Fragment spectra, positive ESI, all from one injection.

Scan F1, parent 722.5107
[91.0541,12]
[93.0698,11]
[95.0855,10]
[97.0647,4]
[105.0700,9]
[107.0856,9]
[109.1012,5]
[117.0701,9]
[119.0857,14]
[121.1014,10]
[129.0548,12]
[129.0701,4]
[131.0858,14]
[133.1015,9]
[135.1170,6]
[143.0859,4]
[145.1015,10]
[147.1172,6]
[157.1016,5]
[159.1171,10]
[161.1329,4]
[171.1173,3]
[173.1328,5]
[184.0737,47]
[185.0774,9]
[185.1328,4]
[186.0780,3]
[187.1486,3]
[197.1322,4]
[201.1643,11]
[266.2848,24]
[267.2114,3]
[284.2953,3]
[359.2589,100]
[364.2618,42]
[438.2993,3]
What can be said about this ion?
The ion is C41H73NO7P+. Class: Glycerophospholipids. Estimated probability 1.00. It comes off at 3200 s.
Peak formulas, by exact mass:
  m/z 91.0541 C7H7+
  m/z 93.0698 C7H9+
  m/z 95.0855 C7H11+
  m/z 97.0647 C6H9O+
  m/z 105.0700 C8H9+
  m/z 107.0856 C8H11+
  m/z 109.1012 C8H13+
  m/z 117.0701 C9H9+
  m/z 119.0857 C9H11+
  m/z 121.1014 C9H13+
  m/z 129.0548 C6H9O3+
  m/z 129.0701 C10H9+
  m/z 131.0858 C10H11+
  m/z 133.1015 C10H13+
  m/z 135.1170 C10H15+
  m/z 143.0859 C11H11+
  m/z 145.1015 C11H13+
  m/z 147.1172 C11H15+
  m/z 157.1016 C12H13+
  m/z 159.1171 C12H15+
  m/z 161.1329 C12H17+
  m/z 173.1328 C13H17+
  m/z 184.0737 C5H15NO4P+
  m/z 185.1328 C14H17+
  m/z 201.1643 C15H21+
  m/z 266.2848 C18H36N+
  m/z 359.2589 C23H35O3+
  m/z 364.2618 C18H39NO4P+

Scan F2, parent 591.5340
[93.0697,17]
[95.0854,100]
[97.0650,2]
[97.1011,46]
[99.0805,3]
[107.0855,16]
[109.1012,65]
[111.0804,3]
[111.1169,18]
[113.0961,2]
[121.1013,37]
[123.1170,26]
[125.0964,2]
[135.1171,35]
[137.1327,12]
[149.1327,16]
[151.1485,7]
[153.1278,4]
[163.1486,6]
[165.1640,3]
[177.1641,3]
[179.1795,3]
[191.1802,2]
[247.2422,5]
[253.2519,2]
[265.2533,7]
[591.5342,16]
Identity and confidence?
The ion is C38H71O4+. Class: Glycerolipids. Estimated probability 1.00. It comes off at 3060 s.
Peak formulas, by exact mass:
  m/z 93.0697 C7H9+
  m/z 95.0854 C7H11+
  m/z 97.1011 C7H13+
  m/z 107.0855 C8H11+
  m/z 109.1012 C8H13+
  m/z 111.1169 C8H15+
  m/z 121.1013 C9H13+
  m/z 123.1170 C9H15+
  m/z 135.1171 C10H15+
  m/z 137.1327 C10H17+
  m/z 149.1327 C11H17+
  m/z 151.1485 C11H19+
  m/z 163.1486 C12H19+
  m/z 247.2422 C18H31+
  m/z 265.2533 C18H33O+
  m/z 591.5342 C38H71O4+ precursor

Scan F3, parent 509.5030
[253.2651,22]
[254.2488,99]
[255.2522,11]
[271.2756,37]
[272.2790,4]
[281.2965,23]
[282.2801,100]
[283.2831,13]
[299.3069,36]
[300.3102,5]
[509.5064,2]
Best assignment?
Ion C32H65N2O2+, likely [M+H]+ of C32H64N2O2; structure open. Estimated probability 0.94. It comes off at 3243 s.
Peak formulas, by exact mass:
  m/z 253.2651 C16H33N2+
  m/z 254.2488 C16H32NO+
  m/z 271.2756 C16H35N2O+
  m/z 281.2965 C18H37N2+
  m/z 282.2801 C18H36NO+
  m/z 299.3069 C18H39N2O+
  m/z 509.5064 C32H65N2O2+ precursor
Structure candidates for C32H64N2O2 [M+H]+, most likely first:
  N-[2-(tetradecanoylamino)ethyl]hexadecanamide, CCCCCCCCCCCCCCCC(=O)NCCNC(=O)CCCCCCCCCCCCC: 0.50
  something else: 0.50

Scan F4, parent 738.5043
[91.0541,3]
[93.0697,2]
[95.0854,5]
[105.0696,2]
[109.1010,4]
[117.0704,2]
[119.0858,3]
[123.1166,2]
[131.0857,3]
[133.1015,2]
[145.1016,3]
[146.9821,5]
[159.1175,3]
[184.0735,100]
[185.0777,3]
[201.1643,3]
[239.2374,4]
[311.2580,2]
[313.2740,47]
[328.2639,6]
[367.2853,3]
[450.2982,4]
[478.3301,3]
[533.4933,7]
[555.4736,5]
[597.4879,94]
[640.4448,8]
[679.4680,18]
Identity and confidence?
The ion is C41H73NO8P+. Class: Glycerophospholipids. Estimated probability 1.00. It comes off at 3070 s.
Peak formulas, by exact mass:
  m/z 95.0854 C7H11+
  m/z 184.0735 C5H15NO4P+
  m/z 313.2740 C19H37O3+
  m/z 328.2639 C22H34NO+
  m/z 533.4933 C35H65O3+
  m/z 597.4879 C39H65O4+

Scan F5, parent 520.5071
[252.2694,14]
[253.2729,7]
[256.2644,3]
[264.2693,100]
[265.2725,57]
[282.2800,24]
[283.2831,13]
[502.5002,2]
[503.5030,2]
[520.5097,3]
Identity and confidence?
ceramide; Cer 18:1;O2/16:0; C34H67NO3; [M+H-H2O]+. It comes off at 3350 s.
Peak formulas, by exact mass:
  m/z 252.2694 C17H34N+
  m/z 264.2693 C18H34N+
  m/z 282.2800 C18H36NO+
  m/z 520.5097 C34H66NO2+ precursor

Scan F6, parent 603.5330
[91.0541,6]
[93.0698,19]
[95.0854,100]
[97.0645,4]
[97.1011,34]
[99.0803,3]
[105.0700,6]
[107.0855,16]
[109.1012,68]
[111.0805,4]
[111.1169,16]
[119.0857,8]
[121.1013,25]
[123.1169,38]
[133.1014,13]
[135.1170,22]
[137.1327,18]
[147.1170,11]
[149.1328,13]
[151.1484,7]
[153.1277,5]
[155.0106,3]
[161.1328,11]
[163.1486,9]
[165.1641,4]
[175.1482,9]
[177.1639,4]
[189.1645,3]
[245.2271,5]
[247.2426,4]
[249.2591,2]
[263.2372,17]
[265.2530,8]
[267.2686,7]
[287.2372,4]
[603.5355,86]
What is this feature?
Ion C39H71O4+, likely [M+H-H2O]+ of C39H72O5; structure open. Class: Glycerolipids. Estimated probability 0.92. It comes off at 3015 s.
Peak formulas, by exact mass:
  m/z 91.0541 C7H7+
  m/z 93.0698 C7H9+
  m/z 95.0854 C7H11+
  m/z 97.1011 C7H13+
  m/z 105.0700 C8H9+
  m/z 107.0855 C8H11+
  m/z 109.1012 C8H13+
  m/z 111.1169 C8H15+
  m/z 119.0857 C9H11+
  m/z 121.1013 C9H13+
  m/z 123.1169 C9H15+
  m/z 133.1014 C10H13+
  m/z 135.1170 C10H15+
  m/z 137.1327 C10H17+
  m/z 147.1170 C11H15+
  m/z 149.1328 C11H17+
  m/z 151.1484 C11H19+
  m/z 153.1277 C10H17O+
  m/z 161.1328 C12H17+
  m/z 163.1486 C12H19+
  m/z 175.1482 C13H19+
  m/z 177.1639 C13H21+
  m/z 245.2271 C18H29+
  m/z 263.2372 C18H31O+
  m/z 265.2530 C18H33O+
  m/z 267.2686 C18H35O+
  m/z 287.2372 C20H31O+
  m/z 603.5355 C39H71O4+ precursor

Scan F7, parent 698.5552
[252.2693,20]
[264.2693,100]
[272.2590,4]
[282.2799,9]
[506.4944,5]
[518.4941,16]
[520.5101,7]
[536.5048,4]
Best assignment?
Lipid: HexCer 18:1;O2/16:1 (C40H75NO8, [M+H]+). It comes off at 3050 s.
Peak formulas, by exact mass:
  m/z 252.2693 C17H34N+
  m/z 264.2693 C18H34N+
  m/z 272.2590 C16H34NO2+
  m/z 282.2799 C18H36NO+
  m/z 506.4944 C33H64NO2+
  m/z 518.4941 C34H64NO2+
  m/z 520.5101 C34H66NO2+
  m/z 536.5048 C34H66NO3+

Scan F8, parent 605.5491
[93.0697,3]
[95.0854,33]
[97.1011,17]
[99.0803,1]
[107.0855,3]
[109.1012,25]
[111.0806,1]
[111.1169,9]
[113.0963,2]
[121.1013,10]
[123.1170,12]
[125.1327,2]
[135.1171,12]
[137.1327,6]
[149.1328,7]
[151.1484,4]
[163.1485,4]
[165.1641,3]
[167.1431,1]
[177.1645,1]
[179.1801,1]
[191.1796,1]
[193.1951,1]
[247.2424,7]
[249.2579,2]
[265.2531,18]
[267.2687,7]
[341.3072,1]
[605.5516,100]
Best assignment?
The ion is C39H73O4+. Class: Glycerolipids. Estimated probability 0.96. It comes off at 3214 s.
Peak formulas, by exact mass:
  m/z 93.0697 C7H9+
  m/z 95.0854 C7H11+
  m/z 97.1011 C7H13+
  m/z 107.0855 C8H11+
  m/z 109.1012 C8H13+
  m/z 111.1169 C8H15+
  m/z 113.0963 C7H13O+
  m/z 121.1013 C9H13+
  m/z 123.1170 C9H15+
  m/z 125.1327 C9H17+
  m/z 135.1171 C10H15+
  m/z 137.1327 C10H17+
  m/z 149.1328 C11H17+
  m/z 151.1484 C11H19+
  m/z 163.1485 C12H19+
  m/z 165.1641 C12H21+
  m/z 247.2424 C18H31+
  m/z 249.2579 C18H33+
  m/z 265.2531 C18H33O+
  m/z 267.2687 C18H35O+
  m/z 605.5516 C39H73O4+ precursor

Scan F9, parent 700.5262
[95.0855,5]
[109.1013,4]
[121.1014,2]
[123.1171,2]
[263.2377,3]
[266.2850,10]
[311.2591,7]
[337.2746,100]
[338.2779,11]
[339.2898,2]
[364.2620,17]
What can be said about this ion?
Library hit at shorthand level: PE O-34:3 | C39H74NO7P | [M+H]+. Class: ether phosphatidylethanolamine. It comes off at 3327 s.
Peak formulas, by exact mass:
  m/z 95.0855 C7H11+
  m/z 109.1013 C8H13+
  m/z 121.1014 C9H13+
  m/z 123.1171 C9H15+
  m/z 263.2377 C18H31O+
  m/z 266.2850 C18H36N+
  m/z 337.2746 C21H37O3+
  m/z 364.2620 C18H39NO4P+

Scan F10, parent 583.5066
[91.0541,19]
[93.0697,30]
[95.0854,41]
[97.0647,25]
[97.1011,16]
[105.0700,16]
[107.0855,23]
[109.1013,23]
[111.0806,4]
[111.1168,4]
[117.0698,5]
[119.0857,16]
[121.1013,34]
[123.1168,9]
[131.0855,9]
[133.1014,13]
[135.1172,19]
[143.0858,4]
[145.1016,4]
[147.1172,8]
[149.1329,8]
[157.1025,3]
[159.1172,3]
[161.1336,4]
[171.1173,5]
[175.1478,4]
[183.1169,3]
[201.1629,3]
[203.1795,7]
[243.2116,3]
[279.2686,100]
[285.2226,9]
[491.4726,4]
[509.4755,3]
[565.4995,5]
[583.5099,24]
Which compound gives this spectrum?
Best ion formula, uncertain: C39H67O3+. Estimated probability 0.51. It comes off at 3316 s.
Peak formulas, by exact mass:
  m/z 91.0541 C7H7+
  m/z 93.0697 C7H9+
  m/z 95.0854 C7H11+
  m/z 97.0647 C6H9O+
  m/z 97.1011 C7H13+
  m/z 105.0700 C8H9+
  m/z 107.0855 C8H11+
  m/z 109.1013 C8H13+
  m/z 111.1168 C8H15+
  m/z 117.0698 C9H9+
  m/z 119.0857 C9H11+
  m/z 121.1013 C9H13+
  m/z 123.1168 C9H15+
  m/z 131.0855 C10H11+
  m/z 133.1014 C10H13+
  m/z 135.1172 C10H15+
  m/z 145.1016 C11H13+
  m/z 147.1172 C11H15+
  m/z 149.1329 C11H17+
  m/z 171.1173 C13H15+
  m/z 203.1795 C15H23+
  m/z 279.2686 C19H35O+
  m/z 285.2226 C20H29O+
  m/z 565.4995 C39H65O2+
  m/z 583.5099 C39H67O3+ precursor

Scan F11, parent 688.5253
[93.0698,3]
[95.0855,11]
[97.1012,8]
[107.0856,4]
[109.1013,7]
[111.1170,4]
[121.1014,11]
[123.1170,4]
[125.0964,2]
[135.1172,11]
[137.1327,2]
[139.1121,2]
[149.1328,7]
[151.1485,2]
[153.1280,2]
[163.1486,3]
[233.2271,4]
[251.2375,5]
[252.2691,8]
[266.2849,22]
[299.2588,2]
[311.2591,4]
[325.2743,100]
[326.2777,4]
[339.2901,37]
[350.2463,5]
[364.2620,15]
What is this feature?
Ion C38H75NO7P+, likely [M+H]+ of C38H74NO7P; structure open. Estimated probability 0.99. It comes off at 3374 s.
Peak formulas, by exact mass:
  m/z 95.0855 C7H11+
  m/z 97.1012 C7H13+
  m/z 109.1013 C8H13+
  m/z 111.1170 C8H15+
  m/z 121.1014 C9H13+
  m/z 135.1172 C10H15+
  m/z 149.1328 C11H17+
  m/z 233.2271 C17H29+
  m/z 251.2375 C17H31O+
  m/z 252.2691 C17H34N+
  m/z 266.2849 C18H36N+
  m/z 311.2591 C19H35O3+
  m/z 325.2743 C20H37O3+
  m/z 339.2901 C21H39O3+
  m/z 350.2463 C17H37NO4P+
  m/z 364.2620 C18H39NO4P+

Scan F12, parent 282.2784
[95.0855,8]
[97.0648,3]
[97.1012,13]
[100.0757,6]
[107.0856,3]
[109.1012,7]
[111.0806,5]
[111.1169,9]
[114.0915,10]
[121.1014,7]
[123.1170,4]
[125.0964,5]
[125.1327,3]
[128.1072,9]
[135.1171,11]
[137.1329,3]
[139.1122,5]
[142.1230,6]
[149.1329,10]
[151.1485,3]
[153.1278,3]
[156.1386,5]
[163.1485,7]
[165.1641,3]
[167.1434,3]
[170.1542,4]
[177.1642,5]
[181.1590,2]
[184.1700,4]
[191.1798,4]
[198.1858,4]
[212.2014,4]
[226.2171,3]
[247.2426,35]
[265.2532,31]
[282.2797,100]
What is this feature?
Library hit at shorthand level: FA 18:1 amide | C18H35NO | [M+H]+. Double-bond position and branching are not determined. Compound class: fatty acid amide. It comes off at 3049 s.
Peak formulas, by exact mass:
  m/z 95.0855 C7H11+
  m/z 97.0648 C6H9O+
  m/z 97.1012 C7H13+
  m/z 100.0757 C5H10NO+
  m/z 107.0856 C8H11+
  m/z 109.1012 C8H13+
  m/z 111.0806 C7H11O+
  m/z 111.1169 C8H15+
  m/z 114.0915 C6H12NO+
  m/z 121.1014 C9H13+
  m/z 123.1170 C9H15+
  m/z 125.0964 C8H13O+
  m/z 125.1327 C9H17+
  m/z 128.1072 C7H14NO+
  m/z 135.1171 C10H15+
  m/z 137.1329 C10H17+
  m/z 139.1122 C9H15O+
  m/z 142.1230 C8H16NO+
  m/z 149.1329 C11H17+
  m/z 151.1485 C11H19+
  m/z 153.1278 C10H17O+
  m/z 156.1386 C9H18NO+
  m/z 165.1641 C12H21+
  m/z 167.1434 C11H19O+
  m/z 170.1542 C10H20NO+
  m/z 181.1590 C12H21O+
  m/z 184.1700 C11H22NO+
  m/z 198.1858 C12H24NO+
  m/z 212.2014 C13H26NO+
  m/z 226.2171 C14H28NO+
  m/z 247.2426 C18H31+
  m/z 265.2532 C18H33O+
  m/z 282.2797 C18H36NO+ precursor

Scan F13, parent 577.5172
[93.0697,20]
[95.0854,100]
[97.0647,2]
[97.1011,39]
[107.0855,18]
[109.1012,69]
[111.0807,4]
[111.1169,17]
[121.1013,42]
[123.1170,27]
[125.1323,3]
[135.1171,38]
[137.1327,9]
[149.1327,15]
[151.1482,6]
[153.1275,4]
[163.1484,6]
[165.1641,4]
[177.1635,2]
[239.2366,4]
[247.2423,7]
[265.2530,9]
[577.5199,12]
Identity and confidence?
The ion is C37H69O4+. Estimated probability 1.00. It comes off at 3354 s.
Peak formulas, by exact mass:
  m/z 93.0697 C7H9+
  m/z 95.0854 C7H11+
  m/z 97.1011 C7H13+
  m/z 107.0855 C8H11+
  m/z 109.1012 C8H13+
  m/z 111.0807 C7H11O+
  m/z 111.1169 C8H15+
  m/z 121.1013 C9H13+
  m/z 123.1170 C9H15+
  m/z 135.1171 C10H15+
  m/z 137.1327 C10H17+
  m/z 149.1327 C11H17+
  m/z 151.1482 C11H19+
  m/z 153.1275 C10H17O+
  m/z 163.1484 C12H19+
  m/z 165.1641 C12H21+
  m/z 247.2423 C18H31+
  m/z 265.2530 C18H33O+
  m/z 577.5199 C37H69O4+ precursor

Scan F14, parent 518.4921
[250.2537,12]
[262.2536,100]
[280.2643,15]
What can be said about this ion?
The ion is C34H64NO2+. Estimated probability 1.00. It comes off at 3187 s.
Peak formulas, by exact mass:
  m/z 250.2537 C17H32N+
  m/z 262.2536 C18H32N+
  m/z 280.2643 C18H34NO+

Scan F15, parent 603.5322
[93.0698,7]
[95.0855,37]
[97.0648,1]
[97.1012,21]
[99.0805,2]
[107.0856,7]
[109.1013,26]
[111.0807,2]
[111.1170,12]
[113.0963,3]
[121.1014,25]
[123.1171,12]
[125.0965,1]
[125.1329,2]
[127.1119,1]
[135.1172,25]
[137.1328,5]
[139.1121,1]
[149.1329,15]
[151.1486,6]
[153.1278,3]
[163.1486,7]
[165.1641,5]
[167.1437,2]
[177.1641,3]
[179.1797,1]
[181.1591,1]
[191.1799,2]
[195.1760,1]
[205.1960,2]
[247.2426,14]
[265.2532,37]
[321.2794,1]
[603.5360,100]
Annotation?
Ion C39H71O4+, likely [M+H-H2O]+ of C39H72O5; structure open. Class: Glycerolipids. Estimated probability 0.96. It comes off at 3373 s.
Peak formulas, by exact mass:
  m/z 93.0698 C7H9+
  m/z 95.0855 C7H11+
  m/z 97.1012 C7H13+
  m/z 99.0805 C6H11O+
  m/z 107.0856 C8H11+
  m/z 109.1013 C8H13+
  m/z 111.0807 C7H11O+
  m/z 111.1170 C8H15+
  m/z 113.0963 C7H13O+
  m/z 121.1014 C9H13+
  m/z 123.1171 C9H15+
  m/z 125.1329 C9H17+
  m/z 135.1172 C10H15+
  m/z 137.1328 C10H17+
  m/z 149.1329 C11H17+
  m/z 151.1486 C11H19+
  m/z 153.1278 C10H17O+
  m/z 163.1486 C12H19+
  m/z 165.1641 C12H21+
  m/z 167.1437 C11H19O+
  m/z 177.1641 C13H21+
  m/z 191.1799 C14H23+
  m/z 205.1960 C15H25+
  m/z 247.2426 C18H31+
  m/z 265.2532 C18H33O+
  m/z 603.5360 C39H71O4+ precursor

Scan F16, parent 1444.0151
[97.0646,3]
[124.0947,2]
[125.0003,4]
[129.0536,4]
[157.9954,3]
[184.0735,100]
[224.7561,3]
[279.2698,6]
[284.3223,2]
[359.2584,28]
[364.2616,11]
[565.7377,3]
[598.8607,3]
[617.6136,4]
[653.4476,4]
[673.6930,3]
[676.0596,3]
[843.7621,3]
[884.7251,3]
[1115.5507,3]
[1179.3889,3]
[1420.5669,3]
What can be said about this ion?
Lipid PE O-36:6 (C41H72NO7P, [2M+H]+); chains and positions are not fixed. This ion alone may not settle the call. Estimated probability 0.92. It comes off at 3193 s.
Peak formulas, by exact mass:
  m/z 184.0735 C5H15NO4P+
  m/z 279.2698 C19H35O+
  m/z 364.2616 C18H39NO4P+

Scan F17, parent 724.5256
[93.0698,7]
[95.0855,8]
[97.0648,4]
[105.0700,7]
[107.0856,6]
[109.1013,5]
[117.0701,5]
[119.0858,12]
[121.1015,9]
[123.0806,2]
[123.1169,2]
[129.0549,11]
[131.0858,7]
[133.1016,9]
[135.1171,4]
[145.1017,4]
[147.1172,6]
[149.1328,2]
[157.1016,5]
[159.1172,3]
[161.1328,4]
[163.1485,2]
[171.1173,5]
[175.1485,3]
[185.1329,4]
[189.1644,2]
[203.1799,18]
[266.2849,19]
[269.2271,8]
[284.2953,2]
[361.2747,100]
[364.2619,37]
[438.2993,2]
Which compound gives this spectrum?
The ion is C41H75NO7P+. Estimated probability 1.00. It comes off at 3349 s.
Peak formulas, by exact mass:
  m/z 93.0698 C7H9+
  m/z 95.0855 C7H11+
  m/z 105.0700 C8H9+
  m/z 107.0856 C8H11+
  m/z 109.1013 C8H13+
  m/z 117.0701 C9H9+
  m/z 119.0858 C9H11+
  m/z 121.1015 C9H13+
  m/z 129.0549 C6H9O3+
  m/z 131.0858 C10H11+
  m/z 133.1016 C10H13+
  m/z 135.1171 C10H15+
  m/z 147.1172 C11H15+
  m/z 157.1016 C12H13+
  m/z 161.1328 C12H17+
  m/z 171.1173 C13H15+
  m/z 203.1799 C15H23+
  m/z 266.2849 C18H36N+
  m/z 269.2271 C20H29+
  m/z 361.2747 C23H37O3+
  m/z 364.2619 C18H39NO4P+

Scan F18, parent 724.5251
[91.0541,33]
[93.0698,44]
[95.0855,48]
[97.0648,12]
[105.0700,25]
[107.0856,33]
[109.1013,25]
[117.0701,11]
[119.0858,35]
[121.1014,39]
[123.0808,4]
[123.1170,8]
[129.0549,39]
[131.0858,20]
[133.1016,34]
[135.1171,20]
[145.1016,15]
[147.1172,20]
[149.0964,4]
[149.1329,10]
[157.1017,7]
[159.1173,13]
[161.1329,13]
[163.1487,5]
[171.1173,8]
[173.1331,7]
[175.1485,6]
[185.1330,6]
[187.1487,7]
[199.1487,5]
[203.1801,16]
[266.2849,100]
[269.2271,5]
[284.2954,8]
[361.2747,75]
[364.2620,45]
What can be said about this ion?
The ion is C41H75NO7P+. Class: Glycerophospholipids. Estimated probability 1.00. It comes off at 3288 s.
Peak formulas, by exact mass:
  m/z 91.0541 C7H7+
  m/z 93.0698 C7H9+
  m/z 95.0855 C7H11+
  m/z 97.0648 C6H9O+
  m/z 105.0700 C8H9+
  m/z 107.0856 C8H11+
  m/z 109.1013 C8H13+
  m/z 117.0701 C9H9+
  m/z 119.0858 C9H11+
  m/z 121.1014 C9H13+
  m/z 123.0808 C8H11O+
  m/z 123.1170 C9H15+
  m/z 129.0549 C6H9O3+
  m/z 131.0858 C10H11+
  m/z 133.1016 C10H13+
  m/z 135.1171 C10H15+
  m/z 145.1016 C11H13+
  m/z 147.1172 C11H15+
  m/z 149.0964 C10H13O+
  m/z 149.1329 C11H17+
  m/z 157.1017 C12H13+
  m/z 159.1173 C12H15+
  m/z 161.1329 C12H17+
  m/z 163.1487 C12H19+
  m/z 171.1173 C13H15+
  m/z 173.1331 C13H17+
  m/z 175.1485 C13H19+
  m/z 185.1330 C14H17+
  m/z 187.1487 C14H19+
  m/z 199.1487 C15H19+
  m/z 203.1801 C15H23+
  m/z 266.2849 C18H36N+
  m/z 269.2271 C20H29+
  m/z 284.2954 C18H38NO+
  m/z 361.2747 C23H37O3+
  m/z 364.2620 C18H39NO4P+

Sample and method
Organism or sample type: Homo sapiens
MS platform: LTQ Orbitrap Velos
Run details: method: lipidomics, positive mode; treatment: MERS-CoV delta4b mutant infection; time: 12 hours; material: Calu-3 2B4 cells
Title: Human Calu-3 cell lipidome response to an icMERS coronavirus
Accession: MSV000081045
